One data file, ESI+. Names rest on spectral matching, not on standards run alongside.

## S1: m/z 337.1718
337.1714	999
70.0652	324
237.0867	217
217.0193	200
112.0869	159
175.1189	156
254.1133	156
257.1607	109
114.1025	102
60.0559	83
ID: Likely formula C12H24N4O7 ([M+H]+, ion C12H25N4O7+). Confidence 0.95. Retention time: 0.3 min.
Peak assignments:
337.1714 C12H25N4O7+ (precursor)
257.1607 C11H21N4O3+ loss of CH4O4
254.1133 C11H16N3O4+ loss of CH9NO3
237.0867 C11H13N2O4+
175.1189 C6H15N4O2+
114.1025 C5H12N3+
112.0869 C5H10N3+
70.0652 C4H8N+

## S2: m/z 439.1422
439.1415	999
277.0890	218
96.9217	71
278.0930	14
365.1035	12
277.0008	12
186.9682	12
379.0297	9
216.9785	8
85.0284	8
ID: Likely formula C15H28O13 ([M+Na]+, ion C15H28NaO13+). Likely class: Glycerolipids. Confidence 0.97. Retention time: 0.4 min.
Peak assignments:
439.1415 C15H28NaO13+ (precursor)
277.0890 C9H18NaO8+

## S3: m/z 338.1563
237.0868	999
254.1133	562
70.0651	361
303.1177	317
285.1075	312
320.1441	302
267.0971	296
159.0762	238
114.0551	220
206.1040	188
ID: Likely formula C12H23N3O8 ([M+H]+, ion C12H24N3O8+). Confidence 0.98. Retention time: 0.4 min.
Ranked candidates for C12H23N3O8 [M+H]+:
NC(=O)NCCCC(NCC(=O)C(O)C(O)C(O)CO)C(=O)O (in silico), p=12%
NC(=O)NCCCC(NCC1(O)OC(CO)C(O)C1O)C(=O)O (in silico), p=3%
not listed, p=85%
Peak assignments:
320.1441 C12H22N3O7+ loss of H2O
303.1177 C12H19N2O7+ loss of H2O + NH3
285.1075 C12H17N2O6+ loss of 2 H2O + NH3
267.0971 C12H15N2O5+ loss of H9NO3
254.1133 C11H16N3O4+ loss of CH8O4
237.0868 C11H13N2O4+
206.1040 C11H14N2O2+•
159.0762 C6H11N2O3+
114.0551 C5H8NO2+
70.0651 C4H8N+

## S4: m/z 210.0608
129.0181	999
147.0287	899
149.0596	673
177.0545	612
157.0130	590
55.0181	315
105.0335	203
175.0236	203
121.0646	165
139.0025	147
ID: Likely formula C6H8O7 ([M+NH4]+, ion C6H12NO7+). Confidence 0.95. Retention time: 0.4 min.
Ranked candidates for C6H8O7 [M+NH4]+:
Citric acid, O=C(O)CC(O)(CC(=O)O)C(=O)O, p=28%
1-hydroxypropane-1,1,3-tricarboxylic acid, O=C(O)CCC(O)(C(=O)O)C(=O)O, p=6%
2-(dioxiran-3-ylmethyl)-2-hydroxybutanedioic acid, O=C(O)CC(O)(CC1OO1)C(=O)O, p=3%
not listed, p=63%
Peak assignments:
175.0236 C6H7O6+ loss of H2O + NH3
157.0130 C6H5O5+ loss of 2 H2O + NH3
147.0287 C5H7O5+ loss of CH5NO2
129.0181 C5H5O4+ loss of CH7NO3
55.0181 C3H3O+

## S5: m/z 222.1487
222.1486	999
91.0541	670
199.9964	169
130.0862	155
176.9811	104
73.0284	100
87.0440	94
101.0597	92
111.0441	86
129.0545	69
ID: Ion formula C13H20NO2+; adduct and structure open. Possibly formed in the source. Confidence 1.00. Retention time: 0.8 min.
Peak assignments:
222.1486 C13H20NO2+ (precursor)
130.0862 C6H12NO2+ loss of C7H8
111.0441 C6H7O2+
101.0597 C5H9O2+
91.0541 C7H7+
87.0440 C4H7O2+
73.0284 C3H5O2+

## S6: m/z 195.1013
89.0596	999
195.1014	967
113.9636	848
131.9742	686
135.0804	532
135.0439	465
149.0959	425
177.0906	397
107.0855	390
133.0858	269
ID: Ion formula C11H15O3+; adduct and structure open. Confidence 1.00. Retention time: 1.2 min.
Peak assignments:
195.1014 C11H15O3+ (precursor)
177.0906 C11H13O2+ loss of H2O
149.0959 C10H13O+ loss of CH2O2
135.0804 C9H11O+ loss of C2H4O2
135.0439 C8H7O2+ loss of C3H8O
107.0855 C8H11+ loss of C3H4O3

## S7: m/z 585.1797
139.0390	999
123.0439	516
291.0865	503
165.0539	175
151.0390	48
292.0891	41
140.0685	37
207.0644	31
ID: Ion formula C26H33O15+; adduct and structure open. Likely class: Flavonoids. Confidence 1.00. Retention time: 1.2 min.
Peak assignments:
291.0865 C15H15O6+
165.0539 C9H9O3+
151.0390 C8H7O3+
139.0390 C7H7O3+
123.0439 C7H7O2+

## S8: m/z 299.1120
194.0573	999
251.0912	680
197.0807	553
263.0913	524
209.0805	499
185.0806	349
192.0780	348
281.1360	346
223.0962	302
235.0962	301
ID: Ion formula C14H19O7+; adduct and structure open. Confidence 0.98. Retention time: 1.9 min.
Peak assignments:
263.0913 C14H15O5+ loss of 2 H2O
251.0912 C13H15O5+ loss of CH4O2
235.0962 C13H15O4+ loss of CH2O2 + H2O
223.0962 C12H15O4+ loss of C2H4O3
209.0805 C11H13O4+ loss of C3H6O3
197.0807 C10H13O4+
194.0573 C10H10O4+•
192.0780 C11H12O3+•
185.0806 C9H13O4+

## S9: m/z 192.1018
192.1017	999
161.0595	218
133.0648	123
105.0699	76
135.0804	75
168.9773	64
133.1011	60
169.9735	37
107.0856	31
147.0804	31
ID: Ion formula C11H14NO2+; adduct and structure open. Confidence 1.00. Retention time: 2.1 min.
Peak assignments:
192.1017 C11H14NO2+ (precursor)
161.0595 C10H9O2+ loss of CH5N
147.0804 C10H11O+ loss of CH3NO
135.0804 C9H11O+ loss of C2H3NO
133.1011 C10H13+ loss of CHNO2
133.0648 C9H9O+ loss of C2H5NO
107.0856 C8H11+ loss of C3H3NO2
105.0699 C8H9+ loss of C3H5NO2

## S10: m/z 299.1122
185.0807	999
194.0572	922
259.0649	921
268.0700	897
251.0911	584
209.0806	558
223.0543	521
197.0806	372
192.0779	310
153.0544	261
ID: Ion formula C14H19O7+; adduct and structure open. Confidence 0.98. Retention time: 2.3 min.
Peak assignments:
251.0911 C13H15O5+ loss of CH4O2
209.0806 C11H13O4+ loss of C3H6O3
197.0806 C10H13O4+
194.0572 C10H10O4+•
192.0779 C11H12O3+•
185.0807 C9H13O4+
153.0544 C8H9O3+

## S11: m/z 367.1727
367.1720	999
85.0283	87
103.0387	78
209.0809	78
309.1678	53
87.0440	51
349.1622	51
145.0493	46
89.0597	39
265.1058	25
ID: Likely formula C17H28O7 ([M+Na]+, ion C17H28NaO7+). Confidence 0.90. Retention time: 2.7 min.
Peak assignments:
367.1720 C17H28NaO7+ (precursor)
349.1622 C17H26NaO6+ loss of H2O
309.1678 C15H26NaO5+ loss of C2H2O2
209.0809 C11H13O4+
145.0493 C6H9O4+
103.0387 C4H7O3+
89.0597 C4H9O2+
87.0440 C4H7O2+
85.0283 C4H5O2+

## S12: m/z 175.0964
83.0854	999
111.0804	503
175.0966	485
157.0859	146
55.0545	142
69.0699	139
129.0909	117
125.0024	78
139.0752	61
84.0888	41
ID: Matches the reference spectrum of Suberic acid. Formula C8H14O4, ion [M+H]+, structure O=C(O)CCCCCCC(=O)O. A positional isomer or stereoisomer could give the same spectrum. Compound class: Lipids and lipid-like molecules / Fatty Acyls. Retention time: 2.8 min.
Peak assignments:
175.0966 C8H15O4+ (precursor)
157.0859 C8H13O3+ loss of H2O
139.0752 C8H11O2+ loss of 2 H2O
129.0909 C7H13O2+ loss of CH2O2
111.0804 C7H11O+ loss of CH2O2 + H2O
83.0854 C6H11+ loss of C2H4O4
69.0699 C5H9+
55.0545 C4H7+

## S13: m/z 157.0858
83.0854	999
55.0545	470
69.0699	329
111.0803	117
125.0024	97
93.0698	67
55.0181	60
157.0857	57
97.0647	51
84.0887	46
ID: Ion formula C8H13O3+; adduct and structure open. Confidence 1.00. Retention time: 2.9 min.
Peak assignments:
157.0857 C8H13O3+ (precursor)
111.0803 C7H11O+ loss of CH2O2
97.0647 C6H9O+ loss of C2H4O2
93.0698 C7H9+ loss of CH2O2 + H2O
83.0854 C6H11+ loss of C2H2O3
69.0699 C5H9+ loss of C3H4O3
55.0545 C4H7+
55.0181 C3H3O+

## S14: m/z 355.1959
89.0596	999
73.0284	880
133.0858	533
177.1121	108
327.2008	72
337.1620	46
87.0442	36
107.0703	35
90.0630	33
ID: Likely formula C15H30O9 ([M+H]+, ion C15H31O9+). Likely class: Carboxylic acids and derivatives. Confidence 0.98. Retention time: 2.9 min.
Ranked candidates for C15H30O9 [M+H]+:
O=COCCOCCOCCOCCOCCOCCOCCO (in silico), p=22%
not listed, p=78%
Peak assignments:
327.2008 C14H31O8+ loss of CO
177.1121 C8H17O4+
133.0858 C6H13O3+
89.0596 C4H9O2+
73.0284 C3H5O2+

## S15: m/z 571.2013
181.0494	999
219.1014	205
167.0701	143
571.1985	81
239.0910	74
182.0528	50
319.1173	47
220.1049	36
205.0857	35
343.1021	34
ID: Likely formula C26H34O14 ([M+H]+, ion C26H35O14+). Confidence 0.87. Retention time: 2.9 min.
Peak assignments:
571.1985 C26H35O14+ (precursor)
319.1173 C17H19O6+
239.0910 C12H15O5+
219.1014 C13H15O3+
181.0494 C9H9O4+
167.0701 C9H11O3+

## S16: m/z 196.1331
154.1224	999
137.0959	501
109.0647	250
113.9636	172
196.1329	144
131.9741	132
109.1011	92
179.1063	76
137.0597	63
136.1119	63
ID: Ion formula C11H18NO2+; adduct and structure open. Confidence 0.99. Retention time: 3.0 min.
Peak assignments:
196.1329 C11H18NO2+ (precursor)
179.1063 C11H15O2+ loss of NH3
154.1224 C9H16NO+ loss of C2H2O
137.0959 C9H13O+ loss of C2H5NO
137.0597 C8H9O2+ loss of C3H9N
136.1119 C9H14N+ loss of C2H4O2
109.1011 C8H13+ loss of C3H5NO2
109.0647 C7H9O+ loss of C4H9NO

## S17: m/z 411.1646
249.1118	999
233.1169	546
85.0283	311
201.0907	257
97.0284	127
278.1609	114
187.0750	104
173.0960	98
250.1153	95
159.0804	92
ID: Ion formula C20H27O9+; adduct and structure open. Confidence 0.95. Retention time: 3.1 min.
Peak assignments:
249.1118 C14H17O4+
233.1169 C14H17O3+
201.0907 C13H13O2+
187.0750 C12H11O2+
173.0960 C12H13O+
159.0804 C11H11O+
97.0284 C5H5O2+
85.0283 C4H5O2+

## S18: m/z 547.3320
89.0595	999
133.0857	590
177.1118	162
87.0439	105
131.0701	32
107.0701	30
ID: Ion formula C24H51O13+; adduct and structure open. Likely class: Organooxygen compounds. Confidence 0.99. Retention time: 3.2 min.
Peak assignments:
177.1118 C8H17O4+
133.0857 C6H13O3+
89.0595 C4H9O2+
87.0439 C4H7O2+

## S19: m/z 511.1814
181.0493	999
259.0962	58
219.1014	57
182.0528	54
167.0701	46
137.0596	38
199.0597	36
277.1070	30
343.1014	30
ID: Likely formula C24H30O12 ([M+H]+, ion C24H31O12+). Likely class: Tannins. Confidence 0.95. Retention time: 3.4 min.
Peak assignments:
259.0962 C15H15O4+
219.1014 C13H15O3+
181.0493 C9H9O4+
167.0701 C9H11O3+

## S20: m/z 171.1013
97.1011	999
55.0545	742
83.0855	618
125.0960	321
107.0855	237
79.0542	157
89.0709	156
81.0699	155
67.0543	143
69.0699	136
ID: Ion formula C9H15O3+; adduct and structure open. Likely class: Lactones. Confidence 1.00. Retention time: 3.5 min.
Peak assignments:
125.0960 C8H13O+ loss of CH2O2
107.0855 C8H11+ loss of CH2O2 + H2O
97.1011 C7H13+ loss of C2H2O3
83.0855 C6H11+ loss of C3H4O3
81.0699 C6H9+ loss of C3H6O3
79.0542 C6H7+ loss of C3H8O3
69.0699 C5H9+
67.0543 C5H7+
55.0545 C4H7+

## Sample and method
Source given for the study: built environment
Mass spectrometer: Q Exactive
Surface location: water_fountain
Method: C18 positive ESI Q Exactive Plus
Material: plastic surface swab
Extract: 50% ethanol
Setting: research building
Data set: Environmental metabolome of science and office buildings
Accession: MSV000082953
